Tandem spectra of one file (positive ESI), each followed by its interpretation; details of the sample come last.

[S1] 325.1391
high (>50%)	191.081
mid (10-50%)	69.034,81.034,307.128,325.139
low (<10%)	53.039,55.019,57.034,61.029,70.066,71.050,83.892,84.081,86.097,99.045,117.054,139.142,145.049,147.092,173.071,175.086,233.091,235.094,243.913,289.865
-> Composition C15H21N2O6+; not identified further. Likely class: Diazanaphthalenes. Elutes at 1.1 min.
Fragment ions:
  325.139 = C15H21N2O6+ (precursor)
  307.128 = C15H19N2O5+
  191.081 = C10H11N2O2+
  175.086 = C10H11N2O+
  173.071 = C10H9N2O+
  99.045 = C5H7O2+
  81.034 = C5H5O+
  71.050 = C4H7O+
  69.034 = C4H5O+

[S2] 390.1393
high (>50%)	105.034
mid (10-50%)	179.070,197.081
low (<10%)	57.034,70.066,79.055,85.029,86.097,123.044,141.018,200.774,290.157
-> Likely formula C16H20O10 ([M+NH4]+, ion C16H24NO10+). Likely class: Organooxygen compounds. Elutes at 1.3 min.
Candidates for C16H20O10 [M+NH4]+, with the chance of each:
  0.30 O=C(OCC(O)COC1OC(C(=O)O)C(O)C(O)C1O)c1ccccc1
  0.09 O=C(OCC(CO)OC1OC(C(=O)O)C(O)C(O)C1O)c1ccccc1 (in silico)
  0.61 none of these
Fragment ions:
  197.081 = C10H13O4+
  179.070 = C10H11O3+
  141.018 = C6H5O4+
  105.034 = C7H5O+
  85.029 = C4H5O2+

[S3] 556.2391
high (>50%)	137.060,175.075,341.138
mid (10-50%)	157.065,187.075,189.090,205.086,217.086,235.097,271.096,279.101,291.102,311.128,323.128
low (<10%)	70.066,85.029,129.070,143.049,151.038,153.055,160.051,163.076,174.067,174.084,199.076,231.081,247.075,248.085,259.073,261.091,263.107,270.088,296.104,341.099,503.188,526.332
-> Composition C26H38NO12+; not identified further. Likely class: Lignan glycosides. Elutes at 1.1 min.
Fragment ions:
  291.102 = C19H15O3+
  279.101 = C18H15O3+
  271.096 = C16H15O4+
  263.107 = C18H15O2+
  235.097 = C13H15O4+
  231.081 = C17H11O+
  217.086 = C13H13O3+
  205.086 = C12H13O3+
  199.076 = C13H11O2+
  189.090 = C12H13O2+
  187.075 = C12H11O2+
  175.075 = C11H11O2+
  163.076 = C10H11O2+
  157.065 = C11H9O+
  143.049 = C10H7O+
  137.060 = C8H9O2+
  129.070 = C10H9+
  85.029 = C4H5O2+

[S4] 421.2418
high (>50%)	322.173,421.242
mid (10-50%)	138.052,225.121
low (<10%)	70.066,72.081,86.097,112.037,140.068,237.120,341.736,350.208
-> Likely formula C19H34N4O5 ([M+Na]+, ion C19H34N4NaO5+). Likely class: Polypeptides. Elutes at 1.2 min.
Candidates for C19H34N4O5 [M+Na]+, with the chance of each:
  0.06 CCC(C)C(NC(=O)C(C)N)C(=O)N1CCCC1C(=O)NC(C(=O)O)C(C)C (in silico)
  0.05 CCC(C)C(N)C(=O)NC(C)C(=O)N1CCCC1C(=O)NC(C(=O)O)C(C)C (in silico)
  0.03 CC(C)CC(N)C(=O)NC(C)C(=O)N1CCCC1C(=O)NC(C(=O)O)C(C)C (in silico)
  0.86 none of these
Fragment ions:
  421.242 = C19H34N4NaO5+ (precursor)
  322.173 = C14H25N3NaO4+
  237.120 = C7H17N4O5+
  138.052 = C5H9NNaO2+
  86.097 = C5H12N+
  70.066 = C4H8N+

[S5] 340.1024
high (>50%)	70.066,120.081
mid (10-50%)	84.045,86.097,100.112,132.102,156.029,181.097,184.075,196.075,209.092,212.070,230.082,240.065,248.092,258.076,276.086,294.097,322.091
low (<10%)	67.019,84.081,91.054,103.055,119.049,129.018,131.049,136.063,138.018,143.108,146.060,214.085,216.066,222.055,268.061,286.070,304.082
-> Likely formula C15H17NO8 ([M+H]+, ion C15H18NO8+). Likely class: Carboxylic acids and derivatives. Elutes at 1.2 min.
Candidates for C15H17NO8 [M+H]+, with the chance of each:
  0.19 O=C(O)CC(O)(CC(=O)O)C(=O)NC(Cc1ccccc1)C(=O)O
  0.15 O=C(O)CC(O)(CC(=O)NC(Cc1ccccc1)C(=O)O)C(=O)O
  0.66 none of these
Fragment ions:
  322.091 = C15H16NO7+
  304.082 = C15H14NO6+
  294.097 = C14H16NO6+
  286.070 = C15H12NO5+
  276.086 = C14H14NO5+
  268.061 = C15H10NO4+
  258.076 = C14H12NO4+
  248.092 = C13H14NO4+
  240.065 = C14H10NO3+
  230.082 = C13H12NO3+
  216.066 = C12H10NO3+
  212.070 = C13H10NO2+
  196.075 = C13H10NO+
  184.075 = C12H10NO+
  156.029 = C6H6NO4+
  146.060 = C9H8NO+
  138.018 = C6H4NO3+
  129.018 = C5H5O4+
  120.081 = C8H10N+
  119.049 = C8H7O+
  103.055 = C8H7+
  86.097 = C5H12N+
  84.045 = C4H6NO+
  70.066 = C4H8N+
  67.019 = C4H3O+

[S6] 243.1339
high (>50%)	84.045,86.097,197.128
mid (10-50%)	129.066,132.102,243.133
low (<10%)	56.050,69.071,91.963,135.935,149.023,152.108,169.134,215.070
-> Level 3: related to the [M+H]+ ion of Pyroglutamylvaline, CC(C)C(NC(=O)C1CCC(=O)N1)C(=O)O, with +CH2 (+14.0157 Da). So [M+H]+ of C11H18N2O4. Likely change: one more CH2 (methylated form or homolog). The formula is firmer than the structure. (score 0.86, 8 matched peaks). Elutes at 1.1 min.
Fragment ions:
  243.133 = C11H19N2O4+ (precursor)
  197.128 = C10H17N2O2+
  169.134 = C9H17N2O+
  152.108 = C9H14NO+
  132.102 = C6H14NO2+
  129.066 = C5H9N2O2+
  86.097 = C5H12N+
  84.045 = C4H6NO+
  69.071 = C5H9+
  56.050 = C3H6N+

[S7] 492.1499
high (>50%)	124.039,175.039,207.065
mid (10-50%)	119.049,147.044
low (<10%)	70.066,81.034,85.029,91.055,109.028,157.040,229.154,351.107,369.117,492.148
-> Composition C23H26NO11+; not identified further. Likely class: Cinnamic acids and derivatives. Elutes at 1.1 min.
Fragment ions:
  492.148 = C23H26NO11+ (precursor)
  369.117 = C17H21O9+
  351.107 = C17H19O8+
  207.065 = C11H11O4+
  175.039 = C10H7O3+
  147.044 = C9H7O2+
  124.039 = C6H6NO2+
  119.049 = C8H7O+
  81.034 = C5H5O+

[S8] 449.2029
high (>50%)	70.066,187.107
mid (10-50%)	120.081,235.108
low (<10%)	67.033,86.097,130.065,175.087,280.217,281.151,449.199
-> Likely formula C21H28N4O7 ([M+H]+, ion C21H29N4O7+). Elutes at 1.1 min.
Candidates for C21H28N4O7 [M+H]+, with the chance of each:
  0.23 CC(NC(=O)C1CCCN1C(=O)C(Cc1ccccc1)NC(=O)C(N)CC(=O)O)C(=O)O (in silico)
  0.77 none of these
Fragment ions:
  449.199 = C21H29N4O7+ (precursor)
  235.108 = C12H15N2O3+
  187.107 = C8H15N2O3+
  175.087 = C10H11N2O+
  120.081 = C8H10N+
  70.066 = C4H8N+

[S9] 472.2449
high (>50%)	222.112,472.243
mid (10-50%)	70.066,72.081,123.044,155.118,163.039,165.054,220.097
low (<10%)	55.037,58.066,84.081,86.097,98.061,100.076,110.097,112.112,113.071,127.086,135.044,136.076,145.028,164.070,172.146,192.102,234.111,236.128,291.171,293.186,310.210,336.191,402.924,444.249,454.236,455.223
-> Likely formula C25H33N3O6 ([M+H]+, ion C25H34N3O6+). Elutes at 1.0 min.
Candidates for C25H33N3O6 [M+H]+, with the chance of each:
  0.49 O=C(C=Cc1ccc(O)c(O)c1)NCCCNCCCCNC(=O)CCc1ccc(O)c(O)c1
  0.05 NCCCNCCCCN(C(=O)C=Cc1ccc(O)c(O)c1)C(=O)CCc1ccc(O)c(O)c1
  0.04 O=C1CCc2cc(O)c(O)cc2C(c2ccc(O)c(O)c2)CC(=O)NCCCCNCCCN1
  0.42 none of these
Fragment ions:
  472.243 = C25H34N3O6+ (precursor)
  444.249 = C24H34N3O5+
  336.191 = C17H26N3O4+
  236.128 = C13H18NO3+
  222.112 = C12H16NO3+
  220.097 = C12H14NO3+
  192.102 = C11H14NO2+
  165.054 = C9H9O3+
  163.039 = C9H7O3+
  155.118 = C8H15N2O+
  135.044 = C8H7O2+
  123.044 = C7H7O2+
  100.076 = C5H10NO+
  86.097 = C5H12N+
  72.081 = C4H10N+
  70.066 = C4H8N+

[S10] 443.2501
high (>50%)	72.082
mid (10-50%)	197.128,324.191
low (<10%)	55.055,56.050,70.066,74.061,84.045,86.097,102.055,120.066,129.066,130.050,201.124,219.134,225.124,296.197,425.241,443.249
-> Likely formula C20H34N4O7 ([M+H]+, ion C20H35N4O7+). Elutes at 1.3 min.
Candidates, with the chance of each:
  0.17 CCC(C)C(NC(=O)C1CCC(=O)N1)C(=O)NC(C(=O)NC(C(=O)O)C(C)O)C(C)C as [M+H]+ (in silico)
  0.03 CCC(C)C(NC(=O)C(N)CCC(=O)O)C(=O)NC(C(=O)NC(C(=O)O)C(C)O)C(C)C as [M+H-H2O]+ (in silico)
  0.80 none of these
Fragment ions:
  443.249 = C20H35N4O7+ (precursor)
  324.191 = C16H26N3O4+
  296.197 = C15H26N3O3+
  219.134 = C9H19N2O4+
  197.128 = C10H17N2O2+
  129.066 = C5H9N2O2+
  120.066 = C4H10NO3+
  86.097 = C5H12N+
  74.061 = C3H8NO+
  72.082 = C4H10N+

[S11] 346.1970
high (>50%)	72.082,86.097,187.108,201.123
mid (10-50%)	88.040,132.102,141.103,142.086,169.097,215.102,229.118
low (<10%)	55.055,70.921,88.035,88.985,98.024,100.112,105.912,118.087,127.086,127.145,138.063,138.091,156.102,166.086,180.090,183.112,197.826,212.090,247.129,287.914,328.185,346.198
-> Likely formula C15H27N3O6 ([M+H]+, ion C15H28N3O6+). Likely class: Polypeptides. Elutes at 1.1 min.
Candidates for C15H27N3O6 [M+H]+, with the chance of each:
  0.09 Val-Asp-Ile, CCC(C)C(NC(=O)C(CC(=O)O)NC(=O)C(N)C(C)C)C(=O)O
  0.07 Val-Asp-Leu, CC(C)CC(NC(=O)C(CC(=O)O)NC(=O)C(N)C(C)C)C(=O)O
  0.84 none of these
Fragment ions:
  346.198 = C15H28N3O6+ (precursor)
  247.129 = C10H19N2O5+
  229.118 = C10H17N2O4+
  215.102 = C9H15N2O4+
  201.123 = C9H17N2O3+
  187.108 = C8H15N2O3+
  183.112 = C9H15N2O2+
  169.097 = C8H13N2O2+
  156.102 = C8H14NO2+
  142.086 = C7H12NO2+
  141.103 = C7H13N2O+
  138.091 = C8H12NO+
  132.102 = C6H14NO2+
  127.086 = C6H11N2O+
  100.112 = C6H14N+
  98.024 = C4H4NO2+
  88.040 = C3H6NO2+
  86.097 = C5H12N+
  72.082 = C4H10N+

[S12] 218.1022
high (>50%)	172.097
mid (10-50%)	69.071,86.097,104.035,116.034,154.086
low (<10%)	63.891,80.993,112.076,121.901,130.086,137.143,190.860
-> Likely formula C9H15NO5 ([M+H]+, ion C9H16NO5+). Likely class: Carboxylic acids and derivatives. Elutes at 1.1 min.
Candidates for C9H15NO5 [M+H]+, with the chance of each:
  0.19 2-[(2-carboxyacetyl)amino]-3-methylpentanoic acid, CCC(C)C(NC(=O)CC(=O)O)C(=O)O (in silico)
  0.81 none of these
Fragment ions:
  172.097 = C8H14NO3+
  154.086 = C8H12NO2+
  130.086 = C6H12NO2+
  116.034 = C4H6NO3+
  112.076 = C6H10NO+
  104.035 = C3H6NO3+
  86.097 = C5H12N+
  69.071 = C5H9+

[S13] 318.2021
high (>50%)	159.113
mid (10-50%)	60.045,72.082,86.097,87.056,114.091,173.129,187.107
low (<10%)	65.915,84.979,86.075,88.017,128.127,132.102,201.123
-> Likely formula C14H27N3O5 ([M+H]+, ion C14H28N3O5+). Likely class: Carboxylic acids and derivatives. Elutes at 1.0 min.
Candidates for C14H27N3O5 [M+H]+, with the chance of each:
  0.15 Ser-Val-Leu, CC(C)CC(NC(=O)C(NC(=O)C(N)CO)C(C)C)C(=O)O
  0.12 Ser-Val-Ile, CCC(C)C(NC(=O)C(NC(=O)C(N)CO)C(C)C)C(=O)O
  0.73 none of these
Fragment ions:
  187.107 = C8H15N2O3+
  173.129 = C8H17N2O2+
  159.113 = C7H15N2O2+
  132.102 = C6H14NO2+
  114.091 = C6H12NO+
  87.056 = C3H7N2O+
  86.097 = C5H12N+
  72.082 = C4H10N+
  60.045 = C2H6NO+

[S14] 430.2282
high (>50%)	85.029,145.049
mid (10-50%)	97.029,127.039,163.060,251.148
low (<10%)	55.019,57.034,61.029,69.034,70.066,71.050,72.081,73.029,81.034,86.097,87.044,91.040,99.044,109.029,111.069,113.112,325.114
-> Likely formula C17H32O11 ([M+NH4]+, ion C17H36NO11+). Likely class: Fatty Acyls. Elutes at 1.0 min.
Candidates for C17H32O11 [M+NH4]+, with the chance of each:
  0.06 CCCCCOC1OC(CO)C(OC2OC(CO)C(O)C(O)C2O)C(O)C1O
  0.04 CCCC(C)OC1OC(COC2OC(CO)C(O)C(O)C2O)C(O)C(O)C1O
  0.03 Isopentyl gentiobioside, CC(C)CCOC1OC(COC2OC(CO)C(O)C(O)C2O)C(O)C(O)C1O
  0.87 none of these
Fragment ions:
  251.148 = C11H23O6+
  163.060 = C6H11O5+
  145.049 = C6H9O4+
  127.039 = C6H7O3+
  109.029 = C6H5O2+
  99.044 = C5H7O2+
  97.029 = C5H5O2+
  91.040 = C3H7O3+
  85.029 = C4H5O2+
  81.034 = C5H5O+
  69.034 = C4H5O+
  61.029 = C2H5O2+

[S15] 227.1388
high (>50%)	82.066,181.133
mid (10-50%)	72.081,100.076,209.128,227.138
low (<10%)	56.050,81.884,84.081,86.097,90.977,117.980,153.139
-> Likely formula C11H18N2O3 ([M+H]+, ion C11H19N2O3+). Likely class: Carboxylic acids and derivatives. Elutes at 1.2 min.
Candidates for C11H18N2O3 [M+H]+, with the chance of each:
  0.09 CC(C)C(NC(=O)C1CCC=CN1)C(=O)O (in silico)
  0.03 CC(C)C1NC(=O)C2CCCC(O)N2C1=O (in silico)
  0.88 none of these
Fragment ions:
  227.138 = C11H19N2O3+ (precursor)
  181.133 = C10H17N2O+
  153.139 = C9H17N2+
  100.076 = C5H10NO+
  84.081 = C5H10N+
  82.066 = C5H8N+
  72.081 = C4H10N+
  56.050 = C3H6N+

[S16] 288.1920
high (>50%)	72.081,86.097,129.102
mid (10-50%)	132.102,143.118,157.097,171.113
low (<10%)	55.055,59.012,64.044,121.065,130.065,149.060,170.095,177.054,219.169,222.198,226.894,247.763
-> Likely formula C13H25N3O4 ([M+H]+, ion C13H26N3O4+). Elutes at 1.1 min.
Candidates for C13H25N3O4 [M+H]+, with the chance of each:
  0.32 Gly-Val-Leu, CC(C)CC(NC(=O)C(NC(=O)CN)C(C)C)C(=O)O
  0.07 Gly-Val-Ile, CCC(C)C(NC(=O)C(NC(=O)CN)C(C)C)C(=O)O
  0.61 none of these
Fragment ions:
  171.113 = C8H15N2O2+
  157.097 = C7H13N2O2+
  149.060 = C9H9O2+
  143.118 = C7H15N2O+
  132.102 = C6H14NO2+
  130.065 = C9H8N+
  129.102 = C6H13N2O+
  121.065 = C8H9O+
  86.097 = C5H12N+
  72.081 = C4H10N+

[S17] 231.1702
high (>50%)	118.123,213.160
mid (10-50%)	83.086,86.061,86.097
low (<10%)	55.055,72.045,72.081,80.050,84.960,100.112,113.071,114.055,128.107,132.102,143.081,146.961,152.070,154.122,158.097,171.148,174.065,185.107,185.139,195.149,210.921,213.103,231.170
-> Likely formula C11H22N2O3 ([M+H]+, ion C11H23N2O3+). Likely class: Carboxylic acids and derivatives. Elutes at 1.1 min.
Candidates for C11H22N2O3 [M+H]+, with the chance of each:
  0.06 2-acetamido-N-(1-hydroxy-4-methylpentan-2-yl)propanamide, CC(=O)NC(C)C(=O)NC(CO)CC(C)C
  0.05 2-acetamido-N-(1-hydroxy-4-methylpentan-3-yl)propanamide, CC(=O)NC(C)C(=O)NC(CCO)C(C)C
  0.89 none of these
Fragment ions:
  231.170 = C11H23N2O3+ (precursor)
  213.160 = C11H21N2O2+
  171.148 = C9H19N2O+
  128.107 = C7H14NO+
  118.123 = C6H16NO+
  114.055 = C5H8NO2+
  113.071 = C5H9N2O+
  100.112 = C6H14N+
  86.097 = C5H12N+
  86.061 = C4H8NO+
  83.086 = C6H11+
  72.081 = C4H10N+
  72.045 = C3H6NO+
  55.055 = C4H7+

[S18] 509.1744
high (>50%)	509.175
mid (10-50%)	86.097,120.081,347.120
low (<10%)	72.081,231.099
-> Composition C21H30N2NaO11+; not identified further. This ion alone may not settle the call. Elutes at 1.1 min.
Fragment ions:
  509.175 = C21H30N2NaO11+ (precursor)
  347.120 = C15H20N2NaO6+
  120.081 = C8H10N+
  86.097 = C5H12N+
  72.081 = C4H10N+

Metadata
Instrument: Orbitrap
Run type: pooled QC
Keywords: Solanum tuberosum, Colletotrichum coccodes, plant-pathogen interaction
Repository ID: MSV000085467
